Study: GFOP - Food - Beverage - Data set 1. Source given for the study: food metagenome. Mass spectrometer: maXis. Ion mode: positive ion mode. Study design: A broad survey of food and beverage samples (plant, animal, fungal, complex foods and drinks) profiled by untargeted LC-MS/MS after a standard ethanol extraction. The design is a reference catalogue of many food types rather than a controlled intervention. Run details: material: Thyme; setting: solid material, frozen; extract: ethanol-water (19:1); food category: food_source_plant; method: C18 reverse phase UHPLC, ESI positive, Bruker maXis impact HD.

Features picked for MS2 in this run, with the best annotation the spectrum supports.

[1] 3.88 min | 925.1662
pic 287.055 intensité 100 = C15H11O6+
pic 288.058 intensité 16
pic 289.061 intensité 3
pic 303.080 intensité 1
pic 463.087 intensité 91 = C21H19O12+
pic 464.090 intensité 21
pic 465.093 intensité 4
pic 466.097 intensité 1
pic 922.004 intensité 2
Annotation: Composition C42H37O24+; not identified further. Likely class: Flavonoids. (p = 0.98)

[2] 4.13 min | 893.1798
pic 163.038 intensité 2
pic 271.060 intensité 100 = C15H11O5+
pic 272.063 intensité 15
pic 273.067 intensité 2
pic 447.014 intensité 2
pic 447.093 intensité 87 = C21H19O11+
pic 448.094 intensité 22
pic 449.101 intensité 5 = C28H17O6+
pic 535.218 intensité 2
Annotation: Composition C42H37O22+; not identified further. (p = 0.99)

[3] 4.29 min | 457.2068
pic 107.086 intensité 13 = C8H11+
pic 109.064 intensité 13
pic 121.101 intensité 14 = C9H13+
pic 133.101 intensité 86 = C10H13+
pic 134.104 intensité 11
pic 135.080 intensité 30 = C9H11O+
pic 137.096 intensité 100 = C9H13O+
pic 149.133 intensité 22 = C11H17+
pic 173.134 intensité 15 = C13H17+
pic 191.143 intensité 59 = C13H19O+
Annotation: C22H33O10+; most likely C22H32O10 as [M+H]+. No structure assigned. Likely class: Fatty Acyls. (p = 0.95).
Possible structures for C22H32O10 [M+H]+ (probability): CC1=CC(=O)CC(C)(C)C1C=CC(C)OC1OC(COC(=O)CC(=O)O)C(O)C(O)C1O (in silico) 0.21; none of these 0.79

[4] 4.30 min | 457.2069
pic 107.086 intensité 12 = C8H11+
pic 109.066 intensité 17 = C7H9O+
pic 121.101 intensité 12 = C9H13+
pic 133.101 intensité 100 = C10H13+
pic 135.080 intensité 23 = C9H11O+
pic 137.096 intensité 78 = C9H13O+
pic 149.131 intensité 18
pic 173.133 intensité 18 = C13H17+
pic 191.143 intensité 59 = C13H19O+
pic 209.156 intensité 15
Annotation: C22H33O10+; most likely C22H32O10 as [M+H]+. No structure assigned. Likely class: Fatty Acyls. (p = 0.95).
Possible structures for C22H32O10 [M+H]+ (probability): CC1=CC(=O)CC(C)(C)C1C=CC(C)OC1OC(COC(=O)CC(=O)O)C(O)C(O)C1O (in silico) 0.19; none of these 0.81

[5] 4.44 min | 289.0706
pic 117.033 intensité 5 = C8H5O+ (loss of C7H8O5)
pic 123.045 intensité 3 = C7H7O2+ (loss of C8H6O4)
pic 135.044 intensité 15 = C8H7O2+ (loss of C7H6O4)
pic 145.028 intensité 8 = C9H5O2+ (loss of C6H8O4)
pic 153.018 intensité 100 = C7H5O4+ (loss of C8H8O2)
pic 154.024 intensité 6
pic 163.039 intensité 50 = C9H7O3+ (loss of C6H6O3)
pic 164.042 intensité 5
pic 179.034 intensité 5 = C9H7O4+ (loss of C6H6O2)
pic 289.070 intensité 15 = precursor
Annotation: Putatively Eriodictyol (C15H12O6, [M+H]+): O=C1CC(c2ccc(O)c(O)c2)Oc2cc(O)cc(O)c21 Ambiguous: 3-(3,4-Dihydroxyphenyl)-1-(2,4,6-trihydroxyphenyl)prop-2-en-1-one (O=C(C=Cc1ccc(O)c(O)c1)c1c(O)cc(O)cc1O) fits too. Compound class: Phenylpropanoids and polyketides / Flavonoids.

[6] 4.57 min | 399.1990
pic 185.039 intensité 2
pic 206.050 intensité 2
pic 237.146 intensité 17 = C12H22NaO3+ (loss of C6H10O5)
pic 253.112 intensité 3
pic 271.121 intensité 6
pic 399.199 intensité 100 = precursor
Annotation: C18H32NaO8+; most likely C18H32O8 as [M+Na]+. No structure assigned. Likely class: Fatty Acyls. (p = 0.97)

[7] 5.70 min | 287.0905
pic 91.054 intensité 4 = C7H7+ benzyl/tropylium
pic 119.048 intensité 10 = C8H7O+ (loss of C8H8O4)
pic 147.044 intensité 53 = C9H7O2+ (loss of C7H8O3)
pic 167.034 intensité 100 = C8H7O4+ (loss of C8H8O)
pic 168.037 intensité 9
pic 203.031 intensité 11
pic 287.092 intensité 19 = precursor
Annotation: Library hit: Sakuranetin; C16H14O5; [M+H]+; COc1cc(O)c2c(c1)OC(c1ccc(O)cc1)CC2=O. Compound class: Phenylpropanoids and polyketides > Flavonoids.

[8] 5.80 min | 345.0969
pic 213.041 intensité 7
pic 240.078 intensité 19
pic 284.067 intensité 6
pic 287.055 intensité 5 = C15H11O6+ (loss of C3H6O)
pic 312.063 intensité 74 = C17H12O6+•
pic 313.066 intensité 12
pic 315.050 intensité 100 = C16H11O7+ (loss of C2H6)
pic 316.053 intensité 16
pic 330.073 intensité 21 = C17H14O7+•
pic 345.097 intensité 87 = precursor
Annotation: [M+H]+ of C18H16O7. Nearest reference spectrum Nevadensin, c1cc(OC)ccc1-c1cc(=O)c2c(O)c(OC)c(O)c(OC)c2o1; the fit is partial, so an isomer is as likely. Compound class: Flavonoids.

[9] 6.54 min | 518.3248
pic 86.097 intensité 6 = C5H12N+
pic 104.107 intensité 15 = C5H14NO+
pic 124.999 intensité 8 = C2H6O4P+
pic 184.073 intensité 100 = C5H15NO4P+
pic 185.077 intensité 8
pic 258.118 intensité 3
pic 335.253 intensité 5
pic 500.315 intensité 4 = C26H47NO6P+ (loss of H2O)
pic 518.325 intensité 16 = precursor
Annotation: Level 3: LPC 18:3 | C26H48NO7P | [M+H]+. Double-bond position and branching are not determined.

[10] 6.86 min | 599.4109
pic 121.101 intensité 17 = C9H13+
pic 151.076 intensité 19 = C9H11O2+
pic 157.101 intensité 19 = C12H13+
pic 165.092 intensité 41 = C10H13O2+
pic 221.155 intensité 47
pic 233.153 intensité 35
pic 339.291 intensité 21 = C21H39O3+
pic 507.347 intensité 60 = C33H47O4+ (loss of C7H8)
pic 508.351 intensité 25
pic 599.408 intensité 100 = precursor
Annotation: Composition C40H55O4+; not identified further. Likely class: Prenol lipids. (p = 0.95)

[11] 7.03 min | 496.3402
pic 86.097 intensité 4 = C5H12N+
pic 104.107 intensité 17 = C5H14NO+
pic 105.111 intensité 1
pic 125.000 intensité 8 = C2H6O4P+
pic 184.073 intensité 100 = C5H15NO4P+
pic 185.076 intensité 6
pic 258.108 intensité 3
pic 313.274 intensité 4 = C19H37O3+ (loss of C5H14NO4P)
pic 478.331 intensité 5 = C24H49NO6P+ (loss of H2O)
pic 496.341 intensité 20 = precursor
Annotation: Level 3: LPC 16:0 | C24H50NO7P | [M+H]+.

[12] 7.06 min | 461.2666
pic 95.086 intensité 9 = C7H11+
pic 98.985 intensité 8 = H4O4P+
pic 109.102 intensité 8 = C8H13+
pic 127.015 intensité 10
pic 135.116 intensité 7 = C10H15+
pic 155.011 intensité 6 = C3H8O5P+
pic 183.042 intensité 6 = C5H12O5P+
pic 201.052 intensité 7 = C5H14O6P+
pic 335.258 intensité 100 = C21H35O3+ (loss of C2H7O4P)
pic 336.261 intensité 23
Annotation: C23H42O7P+; most likely C23H41O7P as [M+H]+. No structure assigned. Likely class: Glycerophospholipids. (p = 1.00).
Possible structures for C23H41O7P [M+H]+ (probability): CCC=CCC=CCC=CCCCCCCCC(=O)OCC(O)COP(=O)(O)OCC 0.44; CCC=CCC=CCC=CCCCCCCCC(=O)OC(CO)COP(=O)(O)OCC (in silico) 0.04; none of these 0.52

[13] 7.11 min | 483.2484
pic 93.071 intensité 4 = C7H9+
pic 95.085 intensité 6 = C7H11+
pic 121.101 intensité 8 = C9H13+
pic 148.997 intensité 100 = C2H7NaO4P+
pic 167.007 intensité 4 = C2H9NaO5P+
pic 335.188 intensité 8
pic 335.257 intensité 54
pic 336.263 intensité 20
pic 357.241 intensité 10
pic 483.246 intensité 37 = precursor
Annotation: C23H41NaO7P+; most likely C23H41O7P as [M+Na]+. No structure assigned. Likely class: Glycerophospholipids. (p = 0.98).
Possible structures for C23H41O7P [M+Na]+ (probability): CCC=CCC=CCC=CCCCCCCCC(=O)OCC(O)COP(=O)(O)OCC 0.43; CCC=CCC=CCC=CCCCCCCCC(=O)OC(CO)COP(=O)(O)OCC (in silico) 0.03; none of these 0.54

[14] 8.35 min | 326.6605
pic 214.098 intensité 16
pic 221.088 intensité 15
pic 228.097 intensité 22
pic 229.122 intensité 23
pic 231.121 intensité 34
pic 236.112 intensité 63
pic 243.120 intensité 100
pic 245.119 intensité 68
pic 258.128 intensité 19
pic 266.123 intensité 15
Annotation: No confident match or formula.

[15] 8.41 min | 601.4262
pic 119.085 intensité 54 = C9H11+
pic 121.101 intensité 71 = C9H13+
pic 133.101 intensité 68 = C10H13+
pic 145.101 intensité 100 = C11H13+
pic 157.101 intensité 84 = C12H13+
pic 165.091 intensité 61 = C10H13O2+
pic 167.107 intensité 91 = C10H15O2+
pic 197.133 intensité 53 = C15H17+
pic 209.133 intensité 54 = C16H17+
pic 221.153 intensité 90 = C14H21O2+
Annotation: Composition C40H57O4+; not identified further. Likely class: Prenol lipids. (p = 1.00)

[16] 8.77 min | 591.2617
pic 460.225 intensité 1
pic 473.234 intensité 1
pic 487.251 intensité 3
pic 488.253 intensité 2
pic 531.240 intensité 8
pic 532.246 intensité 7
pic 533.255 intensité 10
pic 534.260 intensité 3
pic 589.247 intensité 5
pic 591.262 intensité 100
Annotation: Unassigned.

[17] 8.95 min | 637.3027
pic 565.246 intensité 13 = C33H33N4O5+ (loss of C4H8O)
pic 566.254 intensité 4 = C35H36NO6+ (loss of C2H5N3)
pic 575.266 intensité 4 = C35H35N4O4+ (loss of C2H6O2)
pic 577.279 intensité 7 = C35H37N4O4+ (loss of C2H4O2)
pic 578.289 intensité 4
pic 580.266 intensité 6 = C34H36N4O5+•
pic 619.292 intensité 16 = C37H39N4O5+ (loss of H2O)
pic 620.297 intensité 7
pic 635.289 intensité 7
pic 637.303 intensité 100 = precursor
Annotation: Composition C37H41N4O6+; not identified further. Likely class: Tetrapyrroles and derivatives. (p = 0.91)

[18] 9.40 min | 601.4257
pic 121.101 intensité 20 = C9H13+
pic 133.101 intensité 23 = C10H13+
pic 145.102 intensité 31 = C11H13+
pic 159.117 intensité 22 = C12H15+
pic 165.091 intensité 54 = C10H13O2+
pic 203.143 intensité 27 = C14H19O+
pic 221.154 intensité 100 = C14H21O2+
pic 321.244 intensité 23
pic 335.257 intensité 22 = C21H35O3+
pic 599.469 intensité 94
Annotation: Composition C40H57O4+; not identified further. Likely class: Prenol lipids. (p = 0.98)

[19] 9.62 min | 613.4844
pic 121.102 intensité 9 = C9H13+
pic 135.117 intensité 11 = C10H15+
pic 147.117 intensité 10 = C11H15+
pic 259.206 intensité 11 = C18H27O+
pic 261.222 intensité 22 = C18H29O+
pic 335.259 intensité 41 = C21H35O3+
pic 336.263 intensité 10
pic 337.275 intensité 12 = C21H37O3+
pic 595.473 intensité 16 = C39H63O4+ (loss of H2O)
pic 613.485 intensité 100 = precursor
Annotation: Composition C39H65O5+; not identified further. Likely class: Glycerolipids. (p = 1.00)

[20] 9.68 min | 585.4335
pic 119.086 intensité 71 = C9H11+
pic 121.102 intensité 73 = C9H13+
pic 133.102 intensité 74 = C10H13+
pic 145.102 intensité 100 = C11H13+
pic 147.117 intensité 71 = C11H15+
pic 157.102 intensité 54 = C12H13+
pic 159.118 intensité 65 = C12H15+
pic 167.107 intensité 63
pic 171.118 intensité 43 = C13H15+
pic 173.133 intensité 41 = C13H17+
Annotation: Antheraxanthin, C40H56O3, [M+H]+, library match (level 2). SMILES CC(C=CC=C(C)C=CC1=C(C)CC(O)CC1(C)C)=CC=CC=C(C)C=CC=C(C)C=CC12OC1(C)CC(O)CC2(C)C. Belongs to Lipids and lipid-like molecules > Prenol lipids.

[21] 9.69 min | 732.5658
pic 262.253 intensité 23 = C18H32N+
pic 263.239 intensité 8
pic 272.260 intensité 9 = C16H34NO2+
pic 280.265 intensité 33
pic 298.274 intensité 17 = C18H36NO2+
pic 534.491 intensité 17
pic 552.501 intensité 100 = C34H66NO4+ (loss of C6H12O6)
pic 553.506 intensité 37
pic 570.513 intensité 43
pic 571.516 intensité 16
Annotation: C40H78NO10+; most likely C40H77NO10 as [M+H]+. No structure assigned. Likely class: Sphingolipids. (p = 0.99)

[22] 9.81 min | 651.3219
pic 337.107 intensité 8
pic 549.289 intensité 8
pic 559.274 intensité 100 = C37H37NO4+•
pic 560.275 intensité 39
pic 587.268 intensité 26 = C36H35N4O4+ (loss of C2H8O2)
pic 588.278 intensité 10
pic 619.296 intensité 81
pic 620.299 intensité 50 = C37H40N4O5+•
pic 621.302 intensité 8
pic 651.319 intensité 69 = precursor
Annotation: C38H43N4O6+; most likely C38H42N4O6 as [M+H]+. No structure assigned. Likely class: Tetrapyrroles and derivatives. (p = 0.97)

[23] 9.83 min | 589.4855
pic 121.101 intensité 21 = C9H13+
pic 149.133 intensité 22 = C11H17+
pic 261.222 intensité 54 = C18H29O+
pic 311.260 intensité 100 = C19H35O3+
pic 312.261 intensité 22
pic 335.260 intensité 80 = C21H35O3+
pic 336.265 intensité 22
pic 565.285 intensité 31
pic 571.475 intensité 48 = C37H63O4+ (loss of H2O)
pic 589.485 intensité 87 = precursor
Annotation: C37H65O5+; most likely C37H64O5 as [M+H]+. No structure assigned. Likely class: Glycerolipids. (p = 0.99)

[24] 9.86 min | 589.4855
pic 95.087 intensité 23
pic 109.102 intensité 22 = C8H13+
pic 121.102 intensité 22 = C9H13+
pic 135.118 intensité 30 = C10H15+
pic 261.222 intensité 56 = C18H29O+
pic 311.259 intensité 100 = C19H35O3+
pic 312.262 intensité 22
pic 335.259 intensité 69 = C21H35O3+
pic 571.475 intensité 44 = C37H63O4+ (loss of H2O)
pic 589.486 intensité 70 = precursor
Annotation: C37H65O5+; most likely C37H64O5 as [M+H]+. No structure assigned. Likely class: Glycerolipids. (p = 1.00)

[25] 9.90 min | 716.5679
pic 262.254 intensité 100 = C18H32N+
pic 263.253 intensité 21
pic 280.262 intensité 17
pic 516.483 intensité 22
pic 518.494 intensité 10 = C34H64NO2+ (loss of C6H14O7)
pic 534.488 intensité 21 = C34H64NO3+ (loss of C6H14O6)
pic 535.489 intensité 11 = C38H63O+ (loss of C2H15NO8)
pic 536.502 intensité 20 = C34H66NO3+ (loss of C6H12O6)
pic 575.507 intensité 30
pic 576.510 intensité 11
Annotation: C40H78NO9+; most likely C40H77NO9 as [M+H]+. No structure assigned. (p = 0.90)

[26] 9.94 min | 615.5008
pic 95.087 intensité 9 = C7H11+
pic 109.101 intensité 10 = C8H13+
pic 121.102 intensité 11 = C9H13+
pic 135.117 intensité 10 = C10H15+
pic 261.222 intensité 22 = C18H29O+
pic 335.259 intensité 31 = C21H35O3+
pic 337.275 intensité 40 = C21H37O3+
pic 597.488 intensité 23 = C39H65O4+ (loss of H2O)
pic 598.494 intensité 10
pic 615.500 intensité 100 = precursor
Annotation: Best ion formula, uncertain: C39H67O5+.

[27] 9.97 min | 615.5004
pic 109.102 intensité 10 = C8H13+
pic 121.101 intensité 9 = C9H13+
pic 135.117 intensité 10 = C10H15+
pic 147.118 intensité 9 = C11H15+
pic 261.222 intensité 20 = C18H29O+
pic 335.258 intensité 31 = C21H35O3+
pic 337.274 intensité 39 = C21H37O3+
pic 597.490 intensité 25 = C39H65O4+ (loss of H2O)
pic 598.493 intensité 9
pic 615.500 intensité 100 = precursor
Annotation: Best ion formula, uncertain: C39H67O5+.

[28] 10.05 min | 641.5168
pic 135.117 intensité 12 = C10H15+
pic 147.118 intensité 9 = C11H15+
pic 149.133 intensité 9 = C11H17+
pic 261.221 intensité 11 = C18H29O+
pic 287.238 intensité 9 = C20H31O+
pic 289.254 intensité 12 = C20H33O+
pic 335.260 intensité 24 = C21H35O3+
pic 363.291 intensité 20 = C23H39O3+
pic 623.504 intensité 14 = C41H67O4+ (loss of H2O)
pic 641.516 intensité 100 = precursor
Annotation: C41H69O5+; most likely C41H68O5 as [M+H]+. No structure assigned. Likely class: Glycerolipids. (p = 0.99)

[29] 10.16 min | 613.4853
pic 109.102 intensité 9 = C8H13+
pic 135.117 intensité 11 = C10H15+
pic 147.117 intensité 10 = C11H15+
pic 149.133 intensité 9 = C11H17+
pic 259.206 intensité 12 = C18H27O+
pic 261.222 intensité 18 = C18H29O+
pic 335.259 intensité 36 = C21H35O3+
pic 337.274 intensité 13 = C21H37O3+
pic 595.474 intensité 14 = C39H63O4+ (loss of H2O)
pic 613.484 intensité 100 = precursor
Annotation: C39H65O5+; most likely C39H64O5 as [M+H]+. No structure assigned. Likely class: Glycerolipids. (p = 0.95)

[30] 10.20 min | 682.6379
pic 262.254 intensité 42 = C18H32N+
pic 263.238 intensité 10 = C18H31O+
pic 280.263 intensité 57 = C18H34NO+
pic 281.268 intensité 13
pic 298.274 intensité 40 = C18H36NO2+
pic 646.616 intensité 22 = C42H80NO3+ (loss of 2 H2O)
pic 647.616 intensité 10
pic 664.625 intensité 100 = C42H82NO4+ (loss of H2O)
pic 665.630 intensité 48
pic 682.634 intensité 19 = precursor
Annotation: C42H84NO5+; most likely C42H83NO5 as [M+H]+. No structure assigned. Likely class: Sphingolipids. (p = 0.99)
